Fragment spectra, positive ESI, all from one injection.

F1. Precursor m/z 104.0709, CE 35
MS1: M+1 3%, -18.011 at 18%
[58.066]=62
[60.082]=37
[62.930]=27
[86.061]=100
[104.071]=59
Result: C4H10NO2+; most likely C4H9NO2 as [M+H]+. No structure assigned. Likely class: Carboxylic acids and derivatives. Confidence 0.97. RT 1.2 min.
Candidates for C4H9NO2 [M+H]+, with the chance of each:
- 23% 3-aminoisobutanoic acid, CC(CN)C(=O)O
- 77% none of these
Fragment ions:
- m/z 58.066 C3H8N+ loss of CH2O2
- m/z 60.082 C3H10N+ loss of CO2
- m/z 86.061 C4H8NO+ loss of H2O
- m/z 104.071 C4H10NO2+ (precursor)

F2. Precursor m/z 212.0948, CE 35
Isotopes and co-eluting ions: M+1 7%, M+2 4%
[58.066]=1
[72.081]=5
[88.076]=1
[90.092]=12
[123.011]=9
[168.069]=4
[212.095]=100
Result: Ion formula C7H18NO4S+; adduct and structure open. Likely class: Organic sulfonic acids and derivatives. Confidence 1.00. RT 1.2 min.
Fragment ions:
- m/z 58.066 C3H8N+
- m/z 72.081 C4H10N+
- m/z 88.076 C4H10NO+
- m/z 90.092 C4H12NO+
- m/z 123.011 C3H7O3S+ loss of C4H11NO
- m/z 168.069 C5H14NO3S+ loss of C2H4O
- m/z 212.095 C7H18NO4S+ (precursor)

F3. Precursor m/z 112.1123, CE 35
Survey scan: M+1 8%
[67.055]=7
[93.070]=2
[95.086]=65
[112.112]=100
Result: Ion formula C7H14N+; adduct and structure open. Confidence 1.00. RT 1.2 min.
Fragment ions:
- m/z 67.055 C5H7+ loss of C2H7N
- m/z 95.086 C7H11+ loss of NH3
- m/z 112.112 C7H14N+ (precursor)

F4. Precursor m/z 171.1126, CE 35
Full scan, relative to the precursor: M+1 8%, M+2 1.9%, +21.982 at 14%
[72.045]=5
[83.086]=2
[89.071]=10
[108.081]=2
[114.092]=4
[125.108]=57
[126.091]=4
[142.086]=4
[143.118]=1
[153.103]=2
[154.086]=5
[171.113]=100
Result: Ion formula C8H15N2O2+; adduct and structure open. Confidence 0.99. RT 1.3 min.
Fragment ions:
- m/z 72.045 C3H6NO+ loss of C5H9NO
- m/z 89.071 C3H9N2O+ loss of C5H6O
- m/z 114.092 C6H12NO+ loss of C2H3NO
- m/z 125.108 C7H13N2+ loss of CH2O2
- m/z 126.091 C7H12NO+ loss of CH3NO
- m/z 142.086 C7H12NO2+ loss of CH3N
- m/z 154.086 C8H12NO2+ loss of NH3
- m/z 171.113 C8H15N2O2+ (precursor)

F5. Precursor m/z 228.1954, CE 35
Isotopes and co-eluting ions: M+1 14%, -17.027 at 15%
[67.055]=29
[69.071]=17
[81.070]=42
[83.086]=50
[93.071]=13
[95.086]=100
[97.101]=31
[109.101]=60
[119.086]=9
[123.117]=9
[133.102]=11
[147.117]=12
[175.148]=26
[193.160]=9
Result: Ion formula C13H26NO2+; adduct and structure open. Confidence 1.00. RT 1.3 min.
Fragment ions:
- m/z 67.055 C5H7+
- m/z 69.071 C5H9+
- m/z 81.070 C6H9+
- m/z 83.086 C6H11+
- m/z 93.071 C7H9+
- m/z 95.086 C7H11+
- m/z 97.101 C7H13+
- m/z 109.101 C8H13+
- m/z 119.086 C9H11+
- m/z 123.117 C9H15+
- m/z 133.102 C10H13+ loss of C3H13NO2
- m/z 147.117 C11H15+ loss of C2H11NO2
- m/z 175.148 C13H19+ loss of 2 H2O + NH3
- m/z 193.160 C13H21O+ loss of H2O + NH3

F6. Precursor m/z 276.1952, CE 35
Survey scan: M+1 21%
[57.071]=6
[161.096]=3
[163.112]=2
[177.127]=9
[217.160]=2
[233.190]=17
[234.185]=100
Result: Ion formula C17H26NO2+; adduct and structure open. Confidence 0.99. RT 1.4 min.
Fragment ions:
- m/z 57.071 C4H9+
- m/z 177.127 C12H17O+ loss of C5H9NO
- m/z 233.190 C16H25O+ loss of HNCO
- m/z 234.185 C15H24NO+ loss of C2H2O

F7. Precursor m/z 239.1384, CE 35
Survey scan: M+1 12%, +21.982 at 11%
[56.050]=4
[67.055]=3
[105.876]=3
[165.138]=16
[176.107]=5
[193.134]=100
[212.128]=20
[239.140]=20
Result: Ion formula C12H19N2O3+; adduct and structure open. Likely class: Carboxylic acids and derivatives. Confidence 0.98. RT 1.5 min.
Candidates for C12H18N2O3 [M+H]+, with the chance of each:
- 4% O=C(O)C1C2CNCC(C2)C2CCCC(=O)N21
- 4% 2-amino-6-(2-formyl-5-methylpyrrol-1-yl)hexanoic acid, Cc1ccc(C=O)n1CCCCC(N)C(=O)O (in silico)
- 3% O=C(O)C1CC2(CN1)CC1(CCCC1)NC2=O
- 89% none of these
Fragment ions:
- m/z 56.050 C3H6N+
- m/z 165.138 C10H17N2+ loss of C2H2O3
- m/z 176.107 C11H14NO+ loss of CH5NO2
- m/z 193.134 C11H17N2O+ loss of CH2O2
- m/z 212.128 C11H18NO3+ loss of HCN
- m/z 239.140 C12H19N2O3+ (precursor)

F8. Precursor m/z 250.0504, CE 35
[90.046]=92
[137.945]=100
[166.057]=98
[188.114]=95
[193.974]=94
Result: No annotation. RT 1.6 min.

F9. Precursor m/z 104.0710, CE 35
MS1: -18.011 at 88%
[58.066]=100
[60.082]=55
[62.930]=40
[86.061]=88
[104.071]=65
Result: C4H10NO2+; most likely C4H9NO2 as [M+H]+. No structure assigned. Likely class: Carboxylic acids and derivatives. Confidence 0.97. RT 1.6 min.
Candidates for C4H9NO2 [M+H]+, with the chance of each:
- 23% 3-aminoisobutanoic acid, CC(CN)C(=O)O
- 77% none of these
Fragment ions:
- m/z 58.066 C3H8N+ loss of CH2O2
- m/z 60.082 C3H10N+ loss of CO2
- m/z 86.061 C4H8NO+ loss of H2O
- m/z 104.071 C4H10NO2+ (precursor)

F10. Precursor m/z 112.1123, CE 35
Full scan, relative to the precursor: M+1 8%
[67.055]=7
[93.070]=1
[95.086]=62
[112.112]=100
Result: Ion formula C7H14N+; adduct and structure open. Confidence 1.00. RT 1.9 min.
Fragment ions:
- m/z 67.055 C5H7+ loss of C2H7N
- m/z 95.086 C7H11+ loss of NH3
- m/z 112.112 C7H14N+ (precursor)

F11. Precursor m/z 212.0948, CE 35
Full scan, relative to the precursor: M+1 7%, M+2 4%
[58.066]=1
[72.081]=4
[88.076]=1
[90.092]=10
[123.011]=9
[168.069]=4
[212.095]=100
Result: Ion formula C7H18NO4S+; adduct and structure open. Likely class: Organic sulfonic acids and derivatives. Confidence 1.00. RT 2.0 min.
Fragment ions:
- m/z 58.066 C3H8N+
- m/z 72.081 C4H10N+
- m/z 88.076 C4H10NO+
- m/z 90.092 C4H12NO+
- m/z 123.011 C3H7O3S+ loss of C4H11NO
- m/z 168.069 C5H14NO3S+ loss of C2H4O
- m/z 212.095 C7H18NO4S+ (precursor)

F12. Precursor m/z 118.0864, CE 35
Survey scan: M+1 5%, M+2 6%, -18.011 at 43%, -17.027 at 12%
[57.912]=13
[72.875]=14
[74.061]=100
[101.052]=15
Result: Ion formula C5H12NO2+; adduct and structure open. Confidence 0.95. RT 2.1 min.
Fragment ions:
- m/z 74.061 C3H8NO+ loss of C2H4O

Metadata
Source: Homo sapiens
MS platform: Thermo Q Exactive Orbitrap
Treatment: IL-2 and IL-15 stimulation
Material: primary NK cells from blood
Time: day 3
Data set: Primary human and mouse NK cell metabolomics
Repository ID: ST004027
